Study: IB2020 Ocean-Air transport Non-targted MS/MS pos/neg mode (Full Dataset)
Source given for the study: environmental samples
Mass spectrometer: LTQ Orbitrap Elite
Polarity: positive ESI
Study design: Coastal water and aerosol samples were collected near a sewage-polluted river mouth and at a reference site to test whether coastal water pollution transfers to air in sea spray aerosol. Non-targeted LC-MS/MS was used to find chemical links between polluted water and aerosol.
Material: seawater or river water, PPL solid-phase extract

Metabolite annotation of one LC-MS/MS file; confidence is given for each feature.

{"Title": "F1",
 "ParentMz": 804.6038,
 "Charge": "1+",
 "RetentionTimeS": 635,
 "msms": [[89.0590, 100, "C4H9O2+"], [133.0851, 81, "C6H13O3+"], [177.1112, 21, "C8H17O4+"], [85.1005, 16, "C6H13+"], [87.0436, 11, "C4H7O2+"], [117.0903, 10, "C6H13O2+"], [107.0695, 8, "C4H11O3+"], [131.0700, 6, "C6H11O3+"], [117.0538, 5, "C5H9O3+"], [307.2588, 5], [97.1004, 4], [713.8580, 4], [627.4478, 4], [257.1768, 4], [493.5291, 4], [647.4508, 4], [193.9993, 3], [140.0201, 3], [286.2376, 3], [102.9817, 3], [361.2177, 3], [66.0025, 3], [137.8569, 3], [110.9455, 3], [83.0068, 3], [68.9530, 3]]}
Result: C40H86NO14+; most likely C40H82O14 as [M+NH4]+. No structure assigned. Likely class: Organooxygen compounds. Estimated probability 0.90.
Possible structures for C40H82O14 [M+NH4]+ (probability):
- CCCCCCCCCCCCCCOCCOCCOCCOCCOCCOCCOCCOCCOCCOCCOCCOCCOCCO (49%)
- other (51%)

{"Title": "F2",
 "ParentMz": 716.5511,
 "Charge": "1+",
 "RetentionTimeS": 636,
 "msms": [[89.0589, 100, "C4H9O2+"], [133.0850, 80, "C6H13O3+"], [177.1109, 20, "C8H17O4+"], [71.0853, 15, "C5H11+"], [85.1006, 13, "C6H13+"], [87.0438, 11, "C4H7O2+"], [117.0906, 11, "C6H13O2+"], [57.0701, 10, "C4H9+"], [394.9433, 8], [698.8409, 7], [501.9237, 6], [484.3260, 6], [541.2848, 5], [388.0508, 5], [73.0645, 5, "C4H9O+"], [443.8906, 5], [426.4605, 5], [569.2234, 5], [264.9351, 5], [146.8646, 5], [130.0856, 5], [230.7771, 5], [146.8902, 5], [475.2613, 4], [161.0768, 4], [119.1125, 4]]}
Result: C36H78NO12+; most likely C36H74O12 as [M+NH4]+. No structure assigned. Likely class: Organooxygen compounds. Estimated probability 0.95.
Possible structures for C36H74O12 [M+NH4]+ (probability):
- CCCCCCCCCCCCCCOCCOCCOCCOCCOCCOCCOCCOCCOCCOCCOCCO (55%)
- other (45%)

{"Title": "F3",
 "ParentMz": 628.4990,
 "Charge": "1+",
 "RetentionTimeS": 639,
 "msms": [[89.0590, 100, "C4H9O2+"], [133.0852, 82, "C6H13O3+"], [177.1112, 25, "C8H17O4+"], [85.1004, 19, "C6H13+"], [71.0850, 17, "C5H11+"], [117.0908, 9, "C6H13O2+"], [87.0440, 8, "C4H7O2+"], [57.0701, 7, "C4H9+"], [107.0701, 6, "C4H11O3+"], [130.0859, 5], [73.0647, 4, "C4H9O+"], [97.1008, 4, "C7H13+"], [302.8976, 3], [514.8062, 3], [128.9975, 3], [494.9580, 3], [349.8613, 3], [122.0145, 2], [79.0853, 2], [87.8648, 2], [552.0390, 2], [433.8904, 2], [377.7092, 2], [76.0546, 2], [58.0444, 2], [207.8476, 2]]}
Result: Ion formula C32H70NO10+; adduct and structure open. Likely class: Organooxygen compounds. Estimated probability 0.99.

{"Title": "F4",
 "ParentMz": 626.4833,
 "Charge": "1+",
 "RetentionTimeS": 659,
 "msms": [[283.2616, 100, "C18H35O2+"], [115.0858, 98], [269.2464, 85, "C17H33O2+"], [71.0849, 65, "C5H11+"], [384.3286, 37], [131.0695, 35, "C6H11O3+"], [367.3016, 35], [255.2304, 35, "C16H31O2+"], [117.0902, 34, "C6H13O2+"], [352.3009, 28], [383.3253, 25], [130.0855, 24], [297.2760, 24], [351.2995, 24], [70.0643, 21], [366.3130, 19], [57.0700, 18, "C4H9+"], [365.3134, 17], [372.3277, 17], [59.0492, 14, "C3H7O+"], [402.3370, 13], [116.0896, 13], [334.2925, 12, "C18H40NO4+"], [173.0913, 12], [113.1320, 11, "C8H17+"], [370.3146, 10], [401.3347, 9], [311.2915, 8]]}
Result: Ion formula C32H68NO10+; adduct and structure open. Estimated probability 0.93.

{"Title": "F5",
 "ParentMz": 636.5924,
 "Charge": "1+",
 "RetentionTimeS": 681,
 "msms": [[283.2618, 100, "C18H35O2+"], [309.2773, 83, "C20H37O2+"], [311.2930, 6, "C20H39O2+"], [281.2459, 5, "C18H33O2+"]]}
Result: Tentative composition C40H78NO4+. Likely class: Fatty Acyls. Estimated probability 0.87.

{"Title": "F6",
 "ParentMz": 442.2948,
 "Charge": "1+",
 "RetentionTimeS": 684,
 "msms": [[410.2672, 100, "C26H36NO3+ loss of CH4O"], [442.2909, 19, "C27H40NO4+ precursor"], [378.2415, 11, "C25H32NO2+ loss of C2H8O2"], [428.2774, 7, "C26H38NO4+ loss of CH2"]]}
Result: Ion formula C27H40NO4+; adduct and structure open. Estimated probability 0.99.

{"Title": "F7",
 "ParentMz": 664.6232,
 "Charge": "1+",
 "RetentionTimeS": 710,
 "msms": [[311.2928, 100, "C20H39O2+"], [309.2773, 95, "C20H37O2+"], [310.2806, 7], [312.2972, 5]]}
Result: Level 4: C42H82NO4+.

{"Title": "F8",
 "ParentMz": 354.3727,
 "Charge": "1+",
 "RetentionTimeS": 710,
 "msms": [[354.3713, 100, "C23H48NO+ precursor"], [284.2939, 2, "C18H38NO+ loss of C5H10"], [312.2888, 1], [95.0850, 1, "C7H11+"]]}
Result: Ion formula C23H48NO+; adduct and structure open. Estimated probability 0.95.
Possible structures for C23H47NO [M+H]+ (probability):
- N-pentan-3-yloctadecanamide, CCCCCCCCCCCCCCCCCC(=O)NC(CC)CC (14%)
- N-(3-methylbutyl)octadecanamide, CCCCCCCCCCCCCCCCCC(=O)NCCC(C)C (4%)
- N-(3-methylbutan-2-yl)octadecanamide, CCCCCCCCCCCCCCCCCC(=O)NC(C)C(C)C (4%)
- N-(2-methylbutan-2-yl)octadecanamide, CCCCCCCCCCCCCCCCCC(=O)NC(C)(C)CC (3%)
- other (75%)

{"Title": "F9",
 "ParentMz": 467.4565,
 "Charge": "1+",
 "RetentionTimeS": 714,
 "msms": [[254.2468, 100, "C16H32NO+"], [285.2889, 75, "C17H37N2O+"], [267.2784, 13, "C17H35N2+"]]}
Result: C29H59N2O2+; most likely C29H58N2O2 as [M+H]+. No structure assigned. Likely class: Fatty Acyls. Estimated probability 0.99.
Possible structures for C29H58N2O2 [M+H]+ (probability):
- CCCCCCCCCCCC(=O)N(C)CCCN(C)C(=O)CCCCCCCCCCC (in silico) (22%)
- other (78%)

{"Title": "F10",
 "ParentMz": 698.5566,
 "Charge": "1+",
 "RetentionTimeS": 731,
 "msms": [[264.2675, 100, "C18H34N+"], [252.2679, 20, "C17H34N+"], [311.2885, 8], [282.2784, 8, "C18H36NO+"], [312.2933, 7], [518.4866, 6], [313.3002, 5], [310.2816, 5], [115.0860, 4], [309.2779, 4, "C20H37O2+"], [135.1167, 3], [266.2831, 2], [314.3047, 2]]}
Result: Fragments are those of a hexosylceramide. Mass fits HexCer 18:1;O2/16:1, C40H75NO8, as [M+H]+. Double-bond positions are not determined.

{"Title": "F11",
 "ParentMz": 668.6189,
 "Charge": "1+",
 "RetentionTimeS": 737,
 "msms": [[283.2620, 100, "C18H35O2+"], [311.2932, 92, "C20H39O2+"], [668.6147, 3, "C41H82NO5+ precursor"]]}
Result: Ion formula C41H82NO5+; adduct and structure open. Estimated probability 0.95.

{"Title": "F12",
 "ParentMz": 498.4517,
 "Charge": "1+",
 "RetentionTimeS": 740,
 "msms": [[214.1793, 100, "C12H24NO2+"], [242.2105, 61, "C14H28NO2+"], [270.2417, 10, "C16H32NO2+"], [106.0856, 7, "C4H12NO2+"], [88.0751, 7, "C4H10NO+"], [232.1897, 6, "C12H26NO3+"], [354.3349, 5, "C22H44NO2+"], [311.2934, 5, "C20H39O2+"], [372.3457, 5, "C22H46NO3+"], [298.2729, 5, "C18H36NO2+"], [171.1373, 3], [344.3141, 3], [260.2206, 3], [326.3034, 3], [283.2620, 3], [480.4385, 3], [199.1680, 2]]}
Result: Ion formula C30H60NO4+; adduct and structure open. Likely class: Fatty Acyls. Estimated probability 1.00.

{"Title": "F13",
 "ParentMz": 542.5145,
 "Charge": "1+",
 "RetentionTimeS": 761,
 "msms": [[524.5011, 100, "C33H66NO3+ loss of H2O"], [270.2779, 44, "C17H36NO+"], [506.4908, 44, "C33H64NO2+ loss of 2 H2O"], [252.2674, 25, "C17H34N+"], [284.2938, 19, "C18H38NO+"], [256.2625, 18, "C16H34NO+"], [266.2840, 12], [254.2475, 12], [312.2884, 11, "C19H38NO2+"], [109.1006, 8, "C8H13+"], [288.2876, 8, "C17H38NO2+"], [238.2507, 7, "C16H32N+"], [240.2321, 6], [95.0856, 6, "C7H11+"], [60.0446, 5, "C2H6NO+"], [298.3087, 4, "C19H40NO+"], [326.3053, 4], [83.0855, 4], [302.3068, 4], [268.2636, 4], [81.0699, 4], [286.2723, 3], [123.1173, 3], [294.2806, 3], [298.2749, 3], [375.8133, 2], [237.2216, 2]]}
Result: C33H68NO4+; most likely C33H67NO4 as [M+H]+. No structure assigned. Likely class: Sphingolipids. Estimated probability 0.96.

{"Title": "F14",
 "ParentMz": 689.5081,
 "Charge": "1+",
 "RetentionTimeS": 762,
 "msms": [[689.5004, 100, "C38H70N2NaO7+ precursor"], [449.2966, 46, "C23H42N2NaO5+"], [450.3004, 8], [309.2779, 2, "C20H37O2+"], [461.2867, 2], [337.3089, 2, "C22H41O2+"], [671.4854, 1], [431.2835, 1], [311.2932, 1]]}
Result: C38H70N2NaO7+; most likely C38H70N2O7 as [M+Na]+. No structure assigned. Likely class: Carboxylic acids and derivatives. Estimated probability 0.95.
Possible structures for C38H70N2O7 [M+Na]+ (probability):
- COC(=O)C(CO)NC(=O)CNC(=O)CC(CCCCCCCCCCCC(C)C)OC(=O)CCC=CCCCCCCCC(C)C (30%)
- CCCCCC=CCCCCCCCC(=O)OC(CCCCCCCCC)CCCCCCCC(=O)NCC(=O)NC(CO)C(=O)O (12%)
- CC(C)CCCCCCCC=CCCC(=O)OC(CCCCCCCCCCCC(C)C)CC(=O)NCCC(=O)NC(CO)C(=O)O (in silico) (4%)
- other (54%)

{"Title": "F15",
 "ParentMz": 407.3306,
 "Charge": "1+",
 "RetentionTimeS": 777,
 "msms": [[407.3289, 100, "C29H43O+ precursor"], [83.0849, 13, "C6H11+"], [323.2355, 10, "C23H31O+ loss of C6H12"], [269.1888, 9, "C19H25O+"], [268.1811, 9, "C19H24O+•"], [267.1731, 8, "C19H23O+"], [297.2198, 6, "C21H29O+"], [89.0591, 5], [227.1422, 5, "C16H19O+"], [173.0953, 4, "C12H13O+"], [309.2198, 4, "C22H29O+ loss of C7H14"], [311.2351, 4, "C22H31O+ loss of C7H12"], [109.1006, 4, "C8H13+"], [69.0693, 3, "C5H9+"], [133.0857, 3], [97.1007, 2, "C7H13+"], [201.1269, 2, "C14H17O+"], [71.0850, 2, "C5H11+"], [193.1939, 2, "C14H25+"], [283.2044, 2, "C20H27O+"], [123.1163, 2, "C9H15+"], [137.1319, 2, "C10H17+"], [215.1421, 2, "C15H19O+"], [95.0847, 1, "C7H11+"], [81.0696, 1, "C6H9+"], [85.1008, 1, "C6H13+"], [253.1576, 1, "C18H21O+"], [241.1568, 1, "C17H21O+"]]}
Result: C29H43O+; most likely C29H42O as [M+H]+. No structure assigned. Likely class: Steroids and steroid derivatives. Estimated probability 0.94.
Possible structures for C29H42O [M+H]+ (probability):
- CCC(C=CC(C)C1CCC2C3=C(CCC21C)C1(C)CCC(=O)C=C1C=C3)C(C)C (26%)
- other (74%)

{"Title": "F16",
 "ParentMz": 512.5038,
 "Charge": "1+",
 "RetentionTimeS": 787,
 "msms": [[494.4910, 100, "C32H64NO2+ loss of H2O"], [270.2781, 52, "C17H36NO+"], [252.2676, 28, "C17H34N+"], [242.2469, 26, "C15H32NO+"], [288.2885, 12, "C17H38NO2+"], [284.2936, 9, "C18H38NO+"], [476.4810, 8, "C32H62NO+ loss of 2 H2O"], [266.2835, 4, "C18H36N+"], [133.0851, 4], [60.0439, 4, "C2H6NO+"], [89.0590, 4], [95.0848, 4], [228.2310, 3], [109.1005, 3], [81.0693, 2], [240.2685, 2], [256.2628, 2], [97.1007, 2]]}
Result: C32H66NO3+; most likely C32H65NO3 as [M+H]+. No structure assigned. Likely class: Sphingolipids. Estimated probability 0.99.

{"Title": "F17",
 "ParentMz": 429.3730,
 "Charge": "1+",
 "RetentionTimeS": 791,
 "msms": [[165.0905, 100, "C10H13O2+"], [429.3697, 19, "C29H49O2+ precursor"], [164.0827, 15, "C10H12O2+•"], [205.1217, 15, "C13H17O2+"], [163.1113, 12, "C11H15O+"], [166.0937, 9], [191.1061, 8, "C12H15O2+"], [219.1373, 8, "C14H19O2+"], [177.0905, 8, "C11H13O2+"], [311.2935, 6, "C20H39O2+"], [149.0956, 5, "C10H13O+"], [233.1529, 4, "C15H21O2+"], [175.1113, 4], [201.1269, 3], [71.0851, 3], [85.1007, 3], [401.3398, 3], [303.2313, 2], [289.2153, 2], [247.1684, 2], [261.1846, 2]]}
Result: Ion formula C29H49O2+; adduct and structure open. Likely class: Prenol lipids. Estimated probability 0.98.

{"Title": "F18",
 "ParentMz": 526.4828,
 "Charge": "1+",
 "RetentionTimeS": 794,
 "msms": [[270.2413, 100, "C16H32NO2+"], [242.2103, 31, "C14H28NO2+"], [326.3032, 25, "C20H40NO2+"], [283.2614, 24, "C18H35O2+"], [227.1991, 23, "C14H27O2+"], [88.0750, 17, "C4H10NO+"], [271.2812, 12], [106.0855, 10, "C4H12NO2+"], [270.2769, 10, "C17H36NO+"], [344.3135, 9, "C20H42NO3+"], [288.2518, 8, "C16H34NO3+"], [311.2932, 8, "C20H39O2+"], [199.1677, 7, "C12H23O2+"], [273.2609, 7], [253.2703, 7], [354.3342, 7, "C22H44NO2+"], [507.4929, 6], [508.5024, 6], [252.2667, 6, "C17H34N+"], [272.2575, 5, "C16H34NO2+"], [133.0854, 4], [95.0852, 4], [271.2448, 3], [272.2842, 3], [109.1007, 3], [60.0442, 3], [372.3463, 3], [260.2209, 3]]}
Result: Ion formula C32H64NO4+; adduct and structure open. Likely class: Fatty Acyls. Estimated probability 0.94.

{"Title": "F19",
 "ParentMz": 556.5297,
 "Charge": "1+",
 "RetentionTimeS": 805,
 "msms": [[538.5167, 100, "C34H68NO3+ loss of H2O"], [284.2937, 88, "C18H38NO+"], [266.2831, 46, "C18H36N+"], [520.5063, 43, "C34H66NO2+ loss of 2 H2O"], [254.2469, 22, "C16H32NO+"], [326.3042, 14, "C20H40NO2+"], [302.3039, 12, "C18H40NO2+"], [270.2781, 11, "C17H36NO+"], [95.0849, 6, "C7H11+"], [252.2676, 6, "C17H34N+"], [237.2200, 6, "C16H29O+"], [300.2884, 6, "C18H38NO2+"], [60.0440, 5, "C2H6NO+"], [254.2821, 5, "C17H36N+"], [109.1006, 5, "C8H13+"], [133.0854, 5], [97.1003, 5, "C7H13+"], [89.0591, 4], [219.2099, 4, "C16H27+"], [81.0693, 4, "C6H9+"], [308.2935, 4], [83.0847, 4], [123.1162, 3], [502.4958, 3], [272.2572, 3], [539.5203, 3], [268.2636, 3], [310.2729, 3]]}
Result: Lipid Cer 34:0;O3 (C34H69NO4, [M+H]+); chains and positions are not fixed. Estimated probability 0.90.

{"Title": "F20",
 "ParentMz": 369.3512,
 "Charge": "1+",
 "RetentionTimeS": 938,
 "msms": [[369.3495, 100, "C27H45+ precursor"], [147.1161, 24, "C11H15+"], [161.1317, 21, "C12H17+"], [135.1161, 18, "C10H15+"], [109.1005, 13, "C8H13+"], [175.1473, 11, "C13H19+"], [259.2408, 10, "C19H31+"], [215.1787, 10, "C16H23+"], [95.0849, 9, "C7H11+"], [243.2094, 9, "C18H27+"], [149.1318, 8, "C11H17+"], [189.1632, 8, "C14H21+"], [233.2253, 8, "C17H29+"], [287.2723, 8, "C21H35+ loss of C6H10"], [203.1786, 7, "C15H23+"], [257.2256, 7, "C19H29+"], [123.1162, 6, "C9H15+"], [229.1944, 6, "C17H25+"], [81.0693, 6, "C6H9+"], [121.1004, 6, "C9H13+"], [163.1474, 5, "C12H19+"], [133.1003, 5, "C10H13+"], [247.2414, 5, "C18H31+"], [201.1627, 4, "C15H21+"], [273.2572, 4], [111.1160, 4, "C8H15+"], [97.1005, 4, "C7H13+"], [83.0847, 4, "C6H11+"]]}
Result: Ion formula C27H45+; adduct and structure open. Likely class: Steroids and steroid derivatives. Estimated probability 1.00.
